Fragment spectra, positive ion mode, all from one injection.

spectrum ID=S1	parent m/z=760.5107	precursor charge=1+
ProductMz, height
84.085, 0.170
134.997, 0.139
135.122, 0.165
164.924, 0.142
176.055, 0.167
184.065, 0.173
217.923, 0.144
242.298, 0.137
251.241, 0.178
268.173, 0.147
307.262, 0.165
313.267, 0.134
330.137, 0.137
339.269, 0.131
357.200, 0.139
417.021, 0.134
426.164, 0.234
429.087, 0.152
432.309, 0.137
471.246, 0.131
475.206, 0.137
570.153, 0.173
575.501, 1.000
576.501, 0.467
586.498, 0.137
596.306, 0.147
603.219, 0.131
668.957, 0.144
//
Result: phosphatidylserine; PS 34:2; C40H74NO10P; [M+H]+. Sum composition; the individual chains are not resolved. Elutes at 7.8 min.
Annotated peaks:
575.501 = C37H67O4+
475.206 = C22H36O9P+
471.246 = C24H40O7P+
432.309 = C26H42NO4+
357.200 = C15H34O7P+
339.269 = C24H35O+
307.262 = C20H35O2+
268.173 = C11H26NO6+
176.055 = C6H10NO5+

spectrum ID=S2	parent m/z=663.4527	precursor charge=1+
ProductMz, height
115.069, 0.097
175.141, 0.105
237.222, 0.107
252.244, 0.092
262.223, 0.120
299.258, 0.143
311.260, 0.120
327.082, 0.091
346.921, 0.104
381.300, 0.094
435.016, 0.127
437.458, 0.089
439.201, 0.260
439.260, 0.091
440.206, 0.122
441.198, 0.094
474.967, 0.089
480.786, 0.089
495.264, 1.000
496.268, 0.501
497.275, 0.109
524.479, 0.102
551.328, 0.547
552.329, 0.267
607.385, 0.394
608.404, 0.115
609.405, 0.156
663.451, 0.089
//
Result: Level 3: C42H63O4P | [M+H]+ | Tris(2,4-di-tert-butylphenyl)phosphate or isomer | CC(C)(C)c1ccc(OP(=O)(Oc2ccc(C(C)(C)C)cc2C(C)(C)C)Oc2ccc(C(C)(C)C)cc2C(C)(C)C)c(C(C)(C)C)c1. Compound class: Organic acids and derivatives > Organic phosphoric acids and derivatives. Elutes at 9.1 min.
Annotated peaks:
663.451 = precursor
551.328 = C34H48O4P+
495.264 = C30H40O4P+
439.201 = C26H32O4P+

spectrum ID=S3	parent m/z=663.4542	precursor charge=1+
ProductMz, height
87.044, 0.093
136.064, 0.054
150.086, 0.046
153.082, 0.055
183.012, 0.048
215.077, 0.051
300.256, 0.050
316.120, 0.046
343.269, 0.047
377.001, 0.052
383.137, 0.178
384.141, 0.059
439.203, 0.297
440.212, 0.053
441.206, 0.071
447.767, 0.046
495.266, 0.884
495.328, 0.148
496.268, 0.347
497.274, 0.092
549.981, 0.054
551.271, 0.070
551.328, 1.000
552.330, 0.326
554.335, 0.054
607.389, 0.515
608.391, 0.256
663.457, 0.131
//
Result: C42H63O4P, [M+H]+: Tris(2,4-di-tert-butylphenyl)phosphate or an isomer (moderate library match). CC(C)(C)c1cc(C(C)(C)C)ccc1OP(=O)(Oc1ccc(C(C)(C)C)cc1C(C)(C)C)Oc1ccc(C(C)(C)C)cc1C(C)(C)C. Elutes at 9.6 min.
Annotated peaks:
663.457 = precursor
607.389 = C38H56O4P+ (loss of C4H8)
551.328 = C34H48O4P+
495.266 = C30H40O4P+
439.203 = C26H32O4P+
383.137 = C22H24O4P+

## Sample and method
Organism listed for the study: Homo sapiens
Instrument: maXis
Preparation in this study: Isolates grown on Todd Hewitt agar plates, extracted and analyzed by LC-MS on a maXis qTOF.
This injection: material: clinical isolate from cystic fibrosis patient; medium: Todd Hewitt agar
Project: CF Strains Todd Hewitt Agar
